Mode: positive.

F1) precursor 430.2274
(85.0284 | 93) [C4H5O2+]
(97.0284 | 49) [C5H5O2+]
(101.0593 | 10) [C5H9O2+]
(115.0387 | 39) [C5H7O3+]
(127.0388 | 49) [C6H7O3+]
(133.0494 | 54) [C5H9O4+]
(145.0493 | 100) [C6H9O4+]
(163.0605 | 36) [C6H11O5+]
(169.0859 | 52) [C9H13O3+]
(187.0965 | 22) [C9H15O4+]
(223.1171 | 19) [C9H19O6+]
(253.1276 | 62) [C10H21O7+ (C7H15NO4 lost)]
(259.0808 | 10)
(295.1016 | 9)
ID: Ion C17H36NO11+, likely [M+NH4]+ of C17H32O11; structure open. It comes off at 0.5 min.

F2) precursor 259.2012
(124.1115 | 3)
(196.1328 | 58) [C11H18NO2+ (C2H9NO lost)]
(214.1436 | 100) [C11H20NO3+ (C2H7N lost)]
(242.1749 | 35) [C13H24NO3+ (NH3 lost)]
(259.2006 | 47) [precursor]
ID: The ion is C13H27N2O3+. It comes off at 1.9 min.

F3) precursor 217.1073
(83.0492 | 17) [C5H7O+ (C5H10O4 lost)]
(89.0598 | 11) [C4H9O2+ (C6H8O3 lost)]
(101.0595 | 14) [C5H9O2+ (C5H8O3 lost)]
(111.0439 | 65) [C6H7O2+ (C4H10O3 lost)]
(127.0754 | 7) [C7H11O2+ (C3H6O3 lost)]
(129.0543 | 21) [C6H9O3+ (C4H8O2 lost)]
(155.0700 | 100) [C8H11O3+ (C2H6O2 lost)]
(173.0806 | 91) [C8H13O4+ (C2H4O lost)]
(199.0959 | 11) [C10H15O4+ (H2O lost)]
(217.1069 | 70) [precursor]
ID: The ion is C10H17O5+. It comes off at 2.3 min.

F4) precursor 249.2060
(97.1011 | 8) [C7H13+ (C6H16O4 lost)]
(105.1310 | 6)
(115.1114 | 100) [C7H15O+ (C6H14O3 lost)]
(117.0907 | 62) [C6H13O2+ (C7H16O2 lost)]
(173.1529 | 63) [C10H21O2+ (C3H8O2 lost)]
(212.8345 | 6)
ID: Ion C13H29O4+, likely [M+H]+ of C13H28O4; structure open. It comes off at 3.9 min.
Candidates for C13H28O4 [M+H]+, with the chance of each: 0.30 Tri(propylene glycol) butyl ether, CCCCOCC(C)OCC(C)OCC(C)O | 0.08 2-[2-(2-butoxypropoxy)propoxy]propan-1-ol, CCCCOC(C)COC(C)COC(C)CO | 0.04 1-[1-(2-butoxypropoxy)propan-2-yloxy]propan-2-ol, CCCCOC(C)COCC(C)OCC(C)O | 0.58 something else

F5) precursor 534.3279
(81.0700 | 64) [C6H9+]
(85.0285 | 33) [C4H5O2+]
(93.0700 | 30) [C7H9+]
(95.0854 | 35) [C7H11+]
(97.0283 | 42) [C5H5O2+]
(107.0857 | 21) [C8H11+]
(109.1012 | 36) [C8H13+]
(121.1011 | 100)
(127.0388 | 25) [C6H7O3+]
(133.0497 | 23) [C5H9O4+]
(135.1167 | 24) [C10H15+]
(145.0497 | 25) [C6H9O4+]
(149.1324 | 56) [C11H17+]
(205.1949 | 20) [C15H25+]
ID: Ion C26H48NO10+, likely [M+NH4]+ of C26H44O10; structure open. It comes off at 4.2 min.
Candidates for C26H44O10 [M+NH4]+, with the chance of each: 0.08 CC1CCC(C(C)(C)OC2OC(COC3OCC(O)C(O)C3O)C(O)C(O)C2O)CC2=C1CCC2C | 0.04 C=CC(C)(CCC=C(C)CCC=C(C)C)OC1OC(COC2OCC(O)C(O)C2O)C(O)C(O)C1O (in silico) | 0.88 something else

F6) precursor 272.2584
(86.0590 | 6) [C4H8NO+ (C12H26O lost)]
(100.0756 | 17) [C5H10NO+ (C11H24O lost)]
(254.2474 | 100) [C16H32NO+ (H2O lost)]
(272.2580 | 26) [precursor]
ID: Ion C16H34NO2+, likely [M+H]+ of C16H33NO2; structure open. It comes off at 4.6 min.
Candidates for C16H33NO2 [M+H]+, with the chance of each: 0.11 CCCCCCCCCCCCN1CCOC(O)C1 (in silico) | 0.89 something else

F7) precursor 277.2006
(87.0441 | 100) [C4H7O2+ (C10H22O3 lost)]
(115.0392 | 4) [C5H7O3+ (C9H22O2 lost)]
(115.1118 | 49) [C7H15O+ (C7H14O4 lost)]
(117.0911 | 11) [C6H13O2+ (C8H16O3 lost)]
(173.1535 | 25) [C10H21O2+ (C4H8O3 lost)]
(218.1272 | 4)
ID: Ion C14H29O5+, likely [M+H]+ of C14H28O5; structure open. It comes off at 4.9 min.

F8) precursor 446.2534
(107.0856 | 11) [C8H11+]
(119.0855 | 100) [C9H11+]
(135.0804 | 33) [C9H11O+]
ID: Ion C25H36NO6+, likely [M+NH4]+ of C25H32O6; structure open. It comes off at 4.9 min.
Candidates for C25H32O6 [M+NH4]+, with the chance of each: 0.13 Cc1ccc(C2OC(C(O)CO)C3OC(c4ccc(C)c(C)c4)OC(C)C3O2)cc1C | 0.09 Cc1ccc(C2OC3COC(c4ccc(C(C)C)cc4)OC3C(C(O)CO)O2)cc1C | 0.05 Cc1ccc(C2OCC3OC(c4ccc(C(C)C)cc4)OC(C(O)CO)C3O2)cc1C | 0.73 something else

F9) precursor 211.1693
(85.0284 | 26) [C4H5O2+ (C9H18 lost)]
(97.0648 | 100) [C6H9O+ (C7H14O lost)]
(97.1010 | 8) [C7H13+ (C6H10O2 lost)]
(109.1011 | 3)
(115.1117 | 18) [C7H15O+ (C6H8O lost)]
(123.0803 | 9) [C8H11O+ (C5H12O lost)]
(137.0959 | 20) [C9H13O+ (C4H10O lost)]
(141.0909 | 9) [C8H13O2+ (C5H10 lost)]
(152.0066 | 4)
(155.1066 | 46) [C9H15O2+ (C4H8 lost)]
(193.1587 | 17) [C13H21O+ (H2O lost)]
(211.1692 | 62) [precursor]
ID: The ion is C13H23O2+. It comes off at 4.9 min.

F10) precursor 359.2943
(81.0699 | 20) [C6H9+]
(93.0699 | 12) [C7H9+]
(95.0854 | 17) [C7H11+]
(107.0852 | 11) [C8H11+]
(109.1011 | 14) [C8H13+]
(119.0854 | 10) [C9H11+]
(121.1010 | 41)
(123.1166 | 10) [C9H15+]
(133.1010 | 12) [C10H13+]
(135.1166 | 21) [C10H15+]
(147.1167 | 10) [C11H15+]
(149.1325 | 9) [C11H17+]
(205.1951 | 10) [C15H25+ (C9H14O2 lost)]
(359.2943 | 100) [precursor]
ID: The ion is C24H39O2+. It comes off at 5.2 min.

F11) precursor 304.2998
(91.0542 | 48) [C7H7+]
(212.2369 | 22) [C14H30N+ (C7H8 lost)]
(304.2990 | 100) [precursor]
ID: The ion is C21H38N+. It comes off at 5.2 min.

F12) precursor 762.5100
(79.0544 | 10) [C6H7+]
(81.0698 | 21) [C6H9+]
(85.1011 | 6) [C6H13+]
(86.0965 | 12) [C5H12N+]
(93.0699 | 11) [C7H9+]
(95.0857 | 19) [C7H11+]
(109.1009 | 5) [C8H13+]
(123.1166 | 5) [C9H15+]
(137.0593 | 12) [C8H9O2+]
(184.0731 | 82) [C5H15NO4P+]
(185.0770 | 20)
(186.0770 | 11)
(277.1801 | 10) [C17H25O3+]
(573.4877 | 100) [C37H65O4+ (C6H8NO4P lost)]
ID: Level 4: C43H73NO8P+. It comes off at 5.3 min.

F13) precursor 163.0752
(105.0334 | 100) [C7H5O+ (C3H6O lost)]
(122.0712 | 8)
(123.0787 | 7)
(146.0710 | 3)
(163.0767 | 24) [precursor]
ID: Ion C10H11O2+, likely [M+H]+ of C10H10O2; structure open. It comes off at 5.3 min.
Candidates for C10H10O2 [M+H]+, with the chance of each: 0.40 Allyl benzoate, C=CCOC(=O)c1ccccc1 | 0.14 Benzoylacetone, CC(=O)CC(=O)c1ccccc1 | 0.13 1-(7-methoxycyclohepta-1,3,4,6-tetraen-1-yl)ethanone, COC1=CC=C=CC=C1C(C)=O | 0.33 something else

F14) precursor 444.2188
(120.0444 | 15) [C7H6NO+]
(178.0320 | 10) [C9H8NOS+]
(190.0318 | 100) [C10H8NOS+]
(208.0422 | 47) [C10H10NO2S+]
(273.1844 | 8) [C18H25O2+ (C7H9NO2S lost)]
(426.2090 | 53) [C25H32NO3S+ (H2O lost)]
(444.2213 | 8) [precursor]
ID: Ion C25H34NO4S+, likely [M+H]+ of C25H33NO4S; structure open. It comes off at 5.3 min.

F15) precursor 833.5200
(79.0543 | 17) [C6H7+]
(81.0701 | 29) [C6H9+]
(83.0857 | 8) [C6H11+]
(85.1013 | 14) [C6H13+]
(91.0542 | 4) [C7H7+]
(93.0700 | 24) [C7H9+]
(95.0854 | 35) [C7H11+]
(107.0855 | 14) [C8H11+]
(109.1009 | 16) [C8H13+]
(121.1010 | 14)
(131.0859 | 4)
(146.9812 | 6)
(154.1176 | 4)
(573.4872 | 100) [C37H65O4+]
ID: Ion C43H78O13P+, likely [M+H]+ of C43H77O13P; structure open. It comes off at 5.3 min.

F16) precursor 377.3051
(81.0700 | 62) [C6H9+]
(91.0542 | 37) [C7H7+]
(93.0697 | 49) [C7H9+]
(95.0854 | 82) [C7H11+]
(105.0700 | 32) [C8H9+]
(107.0856 | 42) [C8H11+]
(109.1012 | 48) [C8H13+]
(119.0852 | 100) [C9H11+]
(121.1009 | 85)
(131.0859 | 43) [C10H11+]
(133.1010 | 38) [C10H13+]
(135.1165 | 38) [C10H15+]
(137.0959 | 68) [C9H13O+]
(359.2943 | 71) [C24H39O2+ (H2O lost)]
ID: Level 3: related to FA 20:3, with +C4H6O (+70.0419 Da). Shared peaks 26, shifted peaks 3. That gives C24H40O3 ([M+H]+). The link is tentative. It comes off at 5.3 min.

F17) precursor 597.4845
(79.0544 | 37) [C6H7+]
(81.0700 | 76) [C6H9+]
(91.0541 | 20) [C7H7+]
(93.0699 | 54) [C7H9+]
(95.0855 | 76) [C7H11+]
(105.0698 | 19) [C8H9+]
(107.0854 | 36) [C8H11+]
(109.1013 | 38) [C8H13+]
(119.0854 | 15) [C9H11+]
(121.1012 | 35)
(123.1167 | 14) [C9H15+]
(133.1012 | 20) [C10H13+]
(135.1167 | 28) [C10H15+]
(597.4871 | 100) [precursor]
ID: Best ion formula, uncertain: C39H65O4+. It comes off at 5.5 min.

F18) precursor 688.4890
(79.0543 | 14) [C6H7+]
(81.0699 | 35) [C6H9+]
(85.1013 | 10) [C6H13+]
(93.0698 | 23) [C7H9+]
(95.0854 | 47) [C7H11+]
(105.0698 | 9) [C8H9+]
(107.0855 | 14) [C8H11+]
(109.1011 | 25) [C8H13+]
(121.1009 | 16)
(123.1167 | 11) [C9H15+]
(135.1168 | 11) [C10H15+]
(169.0260 | 13) [C4H10O5P+]
(559.4719 | 100) [C36H63O4+ (CH8NO4P lost)]
(573.4865 | 39)
ID: The ion is C37H71NO8P+. Likely class: Glycerophospholipids. It comes off at 5.6 min.

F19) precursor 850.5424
(79.0543 | 7) [C6H7+]
(81.0700 | 21) [C6H9+]
(83.0856 | 7) [C6H11+]
(85.1011 | 5) [C6H13+]
(91.0541 | 6) [C7H7+]
(93.0698 | 13) [C7H9+]
(95.0854 | 16) [C7H11+]
(105.0699 | 5) [C8H9+]
(107.0854 | 6) [C8H11+]
(109.1011 | 11) [C8H13+]
(121.1011 | 8)
(135.1168 | 6) [C10H15+]
(184.0730 | 23) [C5H15NO4P+]
(573.4869 | 100) [C37H65O4+]
ID: The ion is C43H81NO13P+. It comes off at 5.6 min.

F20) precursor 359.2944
(81.0699 | 24) [C6H9+]
(93.0698 | 12) [C7H9+]
(95.0854 | 21) [C7H11+]
(107.0854 | 15) [C8H11+]
(109.1011 | 20) [C8H13+]
(119.0854 | 11) [C9H11+]
(121.1010 | 42)
(123.1166 | 15) [C9H15+]
(133.1010 | 13) [C10H13+]
(135.1165 | 21) [C10H15+]
(147.1164 | 11) [C11H15+]
(149.1322 | 13) [C11H17+]
(205.1949 | 9) [C15H25+ (C9H14O2 lost)]
(359.2942 | 100) [precursor]
ID: The ion is C24H39O2+. It comes off at 5.6 min.

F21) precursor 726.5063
(79.0543 | 16) [C6H7+]
(81.0699 | 34) [C6H9+]
(91.0542 | 8) [C7H7+]
(93.0698 | 23) [C7H9+]
(95.0854 | 30) [C7H11+]
(105.0698 | 7) [C8H9+]
(107.0854 | 15) [C8H11+]
(109.1010 | 13) [C8H13+]
(119.0853 | 8) [C9H11+]
(121.1010 | 16)
(133.1009 | 8) [C10H13+]
(135.1166 | 10) [C10H15+]
(169.0258 | 9) [C4H10O5P+]
(597.4869 | 100)
ID: Ion C40H73NO8P+, likely [M+NH4]+ of C40H69O8P; structure open. It comes off at 5.6 min.
Candidates for C40H69O8P [M+NH4]+, with the chance of each: 0.30 CCC=CCC=CCC=CCCCCCCCC(=O)OC(COC(=O)CCCCCCCC=CCC=CCCCCC)COP(=O)(O)OC | 0.04 CCC=CCC=CCC=CCCCCCCCCCC(=O)OC(COC(=O)CCCCCCCC=CCC=CCCC)COP(=O)(O)OC | 0.66 something else

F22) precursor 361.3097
(79.0543 | 16) [C6H7+]
(81.0700 | 85) [C6H9+]
(83.0858 | 12) [C6H11+]
(93.0699 | 28) [C7H9+]
(95.0854 | 100) [C7H11+]
(97.1011 | 16) [C7H13+]
(107.0854 | 29) [C8H11+]
(109.1011 | 63) [C8H13+]
(121.1010 | 39)
(123.1167 | 34) [C9H15+]
(135.1167 | 34) [C10H15+]
(137.1325 | 20) [C10H17+]
(149.1325 | 24) [C11H17+]
(361.3097 | 36) [precursor]
ID: The ion is C24H41O2+. It comes off at 5.6 min.

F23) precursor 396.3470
(81.0701 | 53) [C6H9+]
(93.0699 | 27) [C7H9+]
(95.0856 | 66) [C7H11+]
(99.0804 | 33) [C6H11O+]
(107.0855 | 13) [C8H11+]
(109.1012 | 45) [C8H13+]
(119.0855 | 22) [C9H11+]
(121.1009 | 36)
(135.1167 | 32) [C10H15+]
(147.1167 | 13) [C11H15+]
(161.1319 | 13) [C12H17+]
(343.3008 | 26)
(361.3094 | 100) [C24H41O2+ (H2O + NH3 lost)]
(379.3212 | 62) [C24H43O3+ (NH3 lost)]
ID: Ion C24H46NO3+, likely [M+NH4]+ of C24H42O3; structure open. It comes off at 5.7 min.

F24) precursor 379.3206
(81.0699 | 45) [C6H9+]
(85.0649 | 22) [C5H9O+]
(93.0699 | 23) [C7H9+]
(95.0855 | 65) [C7H11+]
(99.0804 | 48) [C6H11O+]
(107.0852 | 32) [C8H11+]
(109.1011 | 39) [C8H13+]
(121.1011 | 58)
(133.1010 | 30) [C10H13+]
(135.1167 | 34) [C10H15+]
(161.1318 | 26) [C12H17+]
(343.3006 | 31)
(361.3098 | 100) [C24H41O2+ (H2O lost)]
(379.3210 | 37) [precursor]
ID: Level 3: related to FA 20:2, with +C4H6O (+70.0419 Da). 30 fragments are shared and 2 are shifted. Ion C24H43O3+, neutral C24H42O3. The link is tentative. Possibly an in-source product of F23. It comes off at 5.7 min.

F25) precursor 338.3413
(81.0698 | 32) [C6H9+]
(83.0856 | 50) [C6H11+]
(95.0854 | 31) [C7H11+]
(97.0648 | 19) [C6H9O+]
(97.1011 | 53) [C7H13+]
(107.0855 | 20) [C8H11+]
(109.1010 | 19) [C8H13+]
(111.1167 | 31) [C8H15+]
(114.0914 | 20) [C6H12NO+]
(121.1010 | 20)
(135.1164 | 22) [C10H15+]
(303.3029 | 30)
(321.3148 | 35) [C22H41O+ (NH3 lost)]
(338.3409 | 100) [precursor]
ID: The ion is C22H44NO+. Likely class: Fatty Acyls. It comes off at 5.8 min.

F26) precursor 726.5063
(79.0543 | 18) [C6H7+]
(81.0700 | 33) [C6H9+]
(91.0542 | 10) [C7H7+]
(93.0699 | 22) [C7H9+]
(95.0855 | 28) [C7H11+]
(105.0699 | 7) [C8H9+]
(107.0854 | 13) [C8H11+]
(109.1011 | 14) [C8H13+]
(119.0854 | 6) [C9H11+]
(121.1011 | 16)
(133.1011 | 8) [C10H13+]
(135.1166 | 10) [C10H15+]
(169.0260 | 9) [C4H10O5P+]
(597.4871 | 100) [C39H65O4+ (CH8NO4P lost)]
ID: Ion C40H73NO8P+, likely [M+NH4]+ of C40H69O8P; structure open. It comes off at 6.0 min.
Candidates for C40H69O8P [M+NH4]+, with the chance of each: 0.30 CCC=CCC=CCC=CCCCCCCCC(=O)OC(COC(=O)CCCCCCCC=CCC=CCCCCC)COP(=O)(O)OC | 0.04 CCC=CCC=CCC=CCCCCCCCCCC(=O)OC(COC(=O)CCCCCCCC=CCC=CCCC)COP(=O)(O)OC | 0.66 something else

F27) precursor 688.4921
(79.0543 | 12) [C6H7+]
(81.0700 | 18) [C6H9+]
(85.1013 | 5) [C6H13+]
(91.0538 | 3)
(93.0698 | 6) [C7H9+]
(95.0855 | 21) [C7H11+]
(107.0853 | 5) [C8H11+]
(109.1011 | 5) [C8H13+]
(112.9999 | 4)
(121.1011 | 11)
(169.0264 | 5) [C4H10O5P+]
(261.2216 | 4) [C18H29O+]
(559.4711 | 100) [C36H63O4+ (CH8NO4P lost)]
(576.5038 | 4)
ID: The ion is C37H71NO8P+. It comes off at 6.3 min.

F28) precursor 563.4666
(111.0442 | 4)
(153.0546 | 13) [C8H9O3+]
(181.0492 | 11) [C9H9O4+]
(191.1066 | 9) [C12H15O2+]
(209.1170 | 100) [C12H17O3+]
(237.1120 | 95) [C13H17O4+]
(293.1742 | 12) [C17H25O4+]
ID: The ion is C35H63O5+. It comes off at 7.3 min.

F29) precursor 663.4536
(327.0770 | 36) [C18H16O4P+]
(383.1398 | 47) [C22H24O4P+]
(439.2020 | 71) [C26H32O4P+]
(495.2653 | 100) [C30H40O4P+ (C12H24 lost)]
(551.3271 | 43) [C34H48O4P+ (C8H16 lost)]
(607.3901 | 25) [C38H56O4P+ (C4H8 lost)]
ID: The ion is C42H64O4P+. It comes off at 7.5 min.

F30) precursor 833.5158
(79.0544 | 12) [C6H7+]
(81.0699 | 23) [C6H9+]
(83.0856 | 12) [C6H11+]
(91.0542 | 7) [C7H7+]
(93.0698 | 19) [C7H9+]
(95.0854 | 29) [C7H11+]
(107.0854 | 9) [C8H11+]
(109.1011 | 14) [C8H13+]
(119.0849 | 6) [C9H11+]
(121.1012 | 11)
(123.1169 | 6) [C9H15+]
(135.1165 | 8) [C10H15+]
(313.2727 | 6) [C19H37O3+]
(573.4871 | 100) [C37H65O4+]
ID: Ion C43H78O13P+, likely [M+H]+ of C43H77O13P; structure open. It comes off at 7.7 min.

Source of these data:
Organism or sample type: Cucumis melo
Acquired on: Q Exactive
Sample metadata: treatment: Bacillus subtilis bslA mutant; material: radicle section (root); root section: mitad; extract: methanol; time: 5 days after seed treatment
Title: Roots metabolome analysis bacteria
Keywords: roots, muskmelon, bacillus subtilis, pgp
